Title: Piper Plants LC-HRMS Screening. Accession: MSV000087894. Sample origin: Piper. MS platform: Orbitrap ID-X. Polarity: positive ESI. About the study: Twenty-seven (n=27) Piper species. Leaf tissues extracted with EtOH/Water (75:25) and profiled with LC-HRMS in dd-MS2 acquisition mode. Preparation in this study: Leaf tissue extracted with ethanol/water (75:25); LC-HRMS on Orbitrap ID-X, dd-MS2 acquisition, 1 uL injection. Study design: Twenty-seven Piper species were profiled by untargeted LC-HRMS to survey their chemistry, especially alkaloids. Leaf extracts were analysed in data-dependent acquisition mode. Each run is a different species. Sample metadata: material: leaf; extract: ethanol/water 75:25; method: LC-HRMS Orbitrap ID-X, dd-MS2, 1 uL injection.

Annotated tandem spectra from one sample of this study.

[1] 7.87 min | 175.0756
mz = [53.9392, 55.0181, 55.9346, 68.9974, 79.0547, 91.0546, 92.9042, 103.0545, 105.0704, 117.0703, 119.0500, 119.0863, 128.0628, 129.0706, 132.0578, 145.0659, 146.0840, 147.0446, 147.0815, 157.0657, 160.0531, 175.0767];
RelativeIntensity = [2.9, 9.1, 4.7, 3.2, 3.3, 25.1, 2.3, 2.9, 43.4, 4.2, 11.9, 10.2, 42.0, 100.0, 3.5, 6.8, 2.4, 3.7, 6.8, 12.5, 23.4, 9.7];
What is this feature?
The ion is C11H11O2+. This ion alone may not settle the call.
Assigned peaks: m/z 175.0767 C11H11O2+ (precursor); m/z 129.0706 C10H9+; m/z 128.0628 C10H8+•; m/z 119.0863 C9H11+; m/z 119.0500 C8H7O+; m/z 117.0703 C9H9+; m/z 105.0704 C8H9+; m/z 91.0546 C7H7+; m/z 55.0181 C3H3O+

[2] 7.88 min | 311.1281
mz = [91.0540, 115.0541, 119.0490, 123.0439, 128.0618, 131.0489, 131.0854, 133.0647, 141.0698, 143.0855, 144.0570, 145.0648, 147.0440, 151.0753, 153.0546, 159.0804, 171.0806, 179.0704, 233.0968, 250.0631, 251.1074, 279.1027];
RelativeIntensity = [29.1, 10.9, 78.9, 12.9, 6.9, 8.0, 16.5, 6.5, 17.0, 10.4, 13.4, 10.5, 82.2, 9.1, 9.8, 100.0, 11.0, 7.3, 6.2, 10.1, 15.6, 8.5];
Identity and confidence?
The ion is C19H19O4+.
Assigned peaks: m/z 250.0631 C16H10O3+•; m/z 233.0968 C17H13O+; m/z 179.0704 C10H11O3+; m/z 171.0806 C12H11O+; m/z 159.0804 C11H11O+; m/z 153.0546 C8H9O3+; m/z 151.0753 C9H11O2+; m/z 147.0440 C9H7O2+; m/z 145.0648 C10H9O+; m/z 144.0570 C10H8O+•; m/z 143.0855 C11H11+; m/z 141.0698 C11H9+; m/z 133.0647 C9H9O+; m/z 131.0854 C10H11+; m/z 131.0489 C9H7O+; m/z 123.0439 C7H7O2+; m/z 119.0490 C8H7O+; m/z 115.0541 C9H7+; m/z 91.0540 C7H7+

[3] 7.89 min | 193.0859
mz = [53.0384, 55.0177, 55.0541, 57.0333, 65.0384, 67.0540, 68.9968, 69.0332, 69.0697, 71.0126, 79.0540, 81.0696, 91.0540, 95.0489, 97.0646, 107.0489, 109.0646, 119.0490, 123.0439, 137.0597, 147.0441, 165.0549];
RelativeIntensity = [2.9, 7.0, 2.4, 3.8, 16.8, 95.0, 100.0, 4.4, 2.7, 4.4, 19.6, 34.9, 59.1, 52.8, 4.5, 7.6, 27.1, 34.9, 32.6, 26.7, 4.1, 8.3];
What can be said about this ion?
The ion is C11H13O3+.
Assigned peaks: m/z 165.0549 C9H9O3+; m/z 147.0441 C9H7O2+; m/z 137.0597 C8H9O2+; m/z 123.0439 C7H7O2+; m/z 119.0490 C8H7O+; m/z 109.0646 C7H9O+; m/z 107.0489 C7H7O+; m/z 97.0646 C6H9O+; m/z 95.0489 C6H7O+; m/z 91.0540 C7H7+; m/z 81.0696 C6H9+; m/z 79.0540 C6H7+; m/z 71.0126 C3H3O2+; m/z 69.0332 C4H5O+; m/z 68.9968 C3HO2+; m/z 67.0540 C5H7+; m/z 65.0384 C5H5+; m/z 55.0177 C3H3O+

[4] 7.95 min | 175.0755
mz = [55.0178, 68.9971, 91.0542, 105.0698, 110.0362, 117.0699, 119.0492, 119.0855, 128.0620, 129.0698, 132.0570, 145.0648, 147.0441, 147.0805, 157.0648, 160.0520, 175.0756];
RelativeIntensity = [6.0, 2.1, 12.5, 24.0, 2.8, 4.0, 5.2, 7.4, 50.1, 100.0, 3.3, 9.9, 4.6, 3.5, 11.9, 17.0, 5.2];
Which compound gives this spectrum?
The ion is C11H11O2+.
Assigned peaks: m/z 175.0756 C11H11O2+ (precursor); m/z 160.0520 C10H8O2+•; m/z 157.0648 C11H9O+; m/z 147.0441 C9H7O2+; m/z 145.0648 C10H9O+; m/z 129.0698 C10H9+; m/z 128.0620 C10H8+•; m/z 119.0855 C9H11+; m/z 119.0492 C8H7O+; m/z 105.0698 C8H9+; m/z 91.0542 C7H7+; m/z 55.0178 C3H3O+

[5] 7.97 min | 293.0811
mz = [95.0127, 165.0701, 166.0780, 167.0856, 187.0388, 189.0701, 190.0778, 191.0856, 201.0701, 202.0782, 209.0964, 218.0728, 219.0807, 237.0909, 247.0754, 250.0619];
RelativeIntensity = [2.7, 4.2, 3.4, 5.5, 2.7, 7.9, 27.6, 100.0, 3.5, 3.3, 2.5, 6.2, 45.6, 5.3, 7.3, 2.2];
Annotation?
The ion is C18H13O4+.
Assigned peaks: m/z 247.0754 C17H11O2+; m/z 237.0909 C16H13O2+; m/z 219.0807 C16H11O+; m/z 191.0856 C15H11+; m/z 190.0778 C15H10+•; m/z 189.0701 C15H9+; m/z 165.0701 C13H9+

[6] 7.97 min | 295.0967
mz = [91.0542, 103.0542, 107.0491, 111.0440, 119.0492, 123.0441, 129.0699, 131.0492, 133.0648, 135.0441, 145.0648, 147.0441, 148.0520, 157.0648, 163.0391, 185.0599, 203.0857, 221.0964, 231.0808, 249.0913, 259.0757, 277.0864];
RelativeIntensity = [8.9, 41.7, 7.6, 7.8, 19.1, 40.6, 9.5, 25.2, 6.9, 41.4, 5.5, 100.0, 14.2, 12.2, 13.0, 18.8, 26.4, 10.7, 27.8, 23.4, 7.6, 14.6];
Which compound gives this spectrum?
The ion is C18H15O4+.
Assigned peaks: m/z 277.0864 C18H13O3+; m/z 259.0757 C18H11O2+; m/z 249.0913 C17H13O2+; m/z 231.0808 C17H11O+; m/z 221.0964 C16H13O+; m/z 203.0857 C16H11+; m/z 185.0599 C12H9O2+; m/z 163.0391 C9H7O3+; m/z 157.0648 C11H9O+; m/z 148.0520 C9H8O2+•; m/z 147.0441 C9H7O2+; m/z 145.0648 C10H9O+; m/z 135.0441 C8H7O2+; m/z 133.0648 C9H9O+; m/z 131.0492 C9H7O+; m/z 129.0699 C10H9+; m/z 123.0441 C7H7O2+; m/z 119.0492 C8H7O+; m/z 111.0440 C6H7O2+; m/z 107.0491 C7H7O+; m/z 103.0542 C8H7+; m/z 91.0542 C7H7+

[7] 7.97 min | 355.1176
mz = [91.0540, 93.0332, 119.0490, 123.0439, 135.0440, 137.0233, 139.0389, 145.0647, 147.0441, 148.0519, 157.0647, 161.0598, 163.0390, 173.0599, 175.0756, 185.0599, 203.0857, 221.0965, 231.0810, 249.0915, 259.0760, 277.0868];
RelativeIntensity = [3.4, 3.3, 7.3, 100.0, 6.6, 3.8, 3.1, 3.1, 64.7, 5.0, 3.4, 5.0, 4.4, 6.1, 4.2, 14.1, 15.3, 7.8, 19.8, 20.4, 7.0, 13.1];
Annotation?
The ion is C20H19O6+.
Assigned peaks: m/z 249.0915 C17H13O2+; m/z 231.0810 C17H11O+; m/z 221.0965 C16H13O+; m/z 203.0857 C16H11+; m/z 185.0599 C12H9O2+; m/z 175.0756 C11H11O2+; m/z 173.0599 C11H9O2+; m/z 163.0390 C9H7O3+; m/z 161.0598 C10H9O2+; m/z 147.0441 C9H7O2+; m/z 135.0440 C8H7O2+; m/z 123.0439 C7H7O2+; m/z 119.0490 C8H7O+

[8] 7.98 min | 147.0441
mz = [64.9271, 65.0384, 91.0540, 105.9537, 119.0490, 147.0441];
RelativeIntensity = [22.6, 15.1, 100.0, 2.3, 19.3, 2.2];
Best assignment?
The ion is C9H7O2+.
Assigned peaks: m/z 147.0441 C9H7O2+ (precursor); m/z 119.0490 C8H7O+; m/z 91.0540 C7H7+; m/z 65.0384 C5H5+

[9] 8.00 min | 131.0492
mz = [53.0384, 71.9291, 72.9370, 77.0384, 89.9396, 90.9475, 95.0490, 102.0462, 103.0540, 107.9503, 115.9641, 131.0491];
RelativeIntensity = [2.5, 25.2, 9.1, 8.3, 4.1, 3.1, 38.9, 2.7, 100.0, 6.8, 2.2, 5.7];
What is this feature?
The ion is C9H7O+.
Assigned peaks: m/z 131.0491 C9H7O+ (precursor); m/z 103.0540 C8H7+; m/z 77.0384 C6H5+

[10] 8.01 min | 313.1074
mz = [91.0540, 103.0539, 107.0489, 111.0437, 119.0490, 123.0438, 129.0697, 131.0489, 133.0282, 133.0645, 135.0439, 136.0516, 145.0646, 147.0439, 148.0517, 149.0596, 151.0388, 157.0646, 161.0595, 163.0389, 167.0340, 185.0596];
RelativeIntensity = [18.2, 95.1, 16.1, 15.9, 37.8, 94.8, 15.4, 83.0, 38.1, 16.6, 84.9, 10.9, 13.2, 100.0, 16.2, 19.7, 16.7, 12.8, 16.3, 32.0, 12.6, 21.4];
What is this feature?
The ion is C18H17O5+.
Assigned peaks: m/z 185.0596 C12H9O2+; m/z 167.0340 C8H7O4+; m/z 163.0389 C9H7O3+; m/z 161.0595 C10H9O2+; m/z 157.0646 C11H9O+; m/z 151.0388 C8H7O3+; m/z 149.0596 C9H9O2+; m/z 148.0517 C9H8O2+•; m/z 147.0439 C9H7O2+; m/z 145.0646 C10H9O+; m/z 136.0516 C8H8O2+•; m/z 135.0439 C8H7O2+; m/z 133.0645 C9H9O+; m/z 133.0282 C8H5O2+; m/z 131.0489 C9H7O+; m/z 129.0697 C10H9+; m/z 123.0438 C7H7O2+; m/z 119.0490 C8H7O+; m/z 111.0437 C6H7O2+; m/z 107.0489 C7H7O+; m/z 103.0539 C8H7+; m/z 91.0540 C7H7+

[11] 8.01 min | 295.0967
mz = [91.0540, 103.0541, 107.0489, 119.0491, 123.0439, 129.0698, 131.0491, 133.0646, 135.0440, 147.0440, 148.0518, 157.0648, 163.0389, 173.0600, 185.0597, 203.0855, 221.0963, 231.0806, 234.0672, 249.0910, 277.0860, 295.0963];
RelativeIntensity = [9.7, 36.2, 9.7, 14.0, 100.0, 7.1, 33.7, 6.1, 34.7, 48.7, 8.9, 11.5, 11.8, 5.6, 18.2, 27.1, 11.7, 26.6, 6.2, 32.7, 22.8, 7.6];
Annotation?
The ion is C18H15O4+.
Assigned peaks: m/z 295.0963 C18H15O4+ (precursor); m/z 277.0860 C18H13O3+; m/z 249.0910 C17H13O2+; m/z 231.0806 C17H11O+; m/z 221.0963 C16H13O+; m/z 203.0855 C16H11+; m/z 185.0597 C12H9O2+; m/z 173.0600 C11H9O2+; m/z 163.0389 C9H7O3+; m/z 157.0648 C11H9O+; m/z 147.0440 C9H7O2+; m/z 135.0440 C8H7O2+; m/z 133.0646 C9H9O+; m/z 131.0491 C9H7O+; m/z 129.0698 C10H9+; m/z 123.0439 C7H7O2+; m/z 119.0491 C8H7O+; m/z 107.0489 C7H7O+; m/z 103.0541 C8H7+; m/z 91.0540 C7H7+

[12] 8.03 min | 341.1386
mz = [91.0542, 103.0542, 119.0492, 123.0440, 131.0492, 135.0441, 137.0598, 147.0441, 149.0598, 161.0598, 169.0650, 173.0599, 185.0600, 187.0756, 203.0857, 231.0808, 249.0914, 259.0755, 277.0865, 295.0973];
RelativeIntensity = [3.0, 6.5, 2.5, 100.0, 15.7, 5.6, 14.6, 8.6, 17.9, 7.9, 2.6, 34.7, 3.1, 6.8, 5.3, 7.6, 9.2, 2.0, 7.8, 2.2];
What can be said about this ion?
The ion is C20H21O5+.
Assigned peaks: m/z 277.0865 C18H13O3+; m/z 249.0914 C17H13O2+; m/z 231.0808 C17H11O+; m/z 203.0857 C16H11+; m/z 187.0756 C12H11O2+; m/z 173.0599 C11H9O2+; m/z 161.0598 C10H9O2+; m/z 149.0598 C9H9O2+; m/z 147.0441 C9H7O2+; m/z 137.0598 C8H9O2+; m/z 135.0441 C8H7O2+; m/z 131.0492 C9H7O+; m/z 123.0440 C7H7O2+; m/z 103.0542 C8H7+
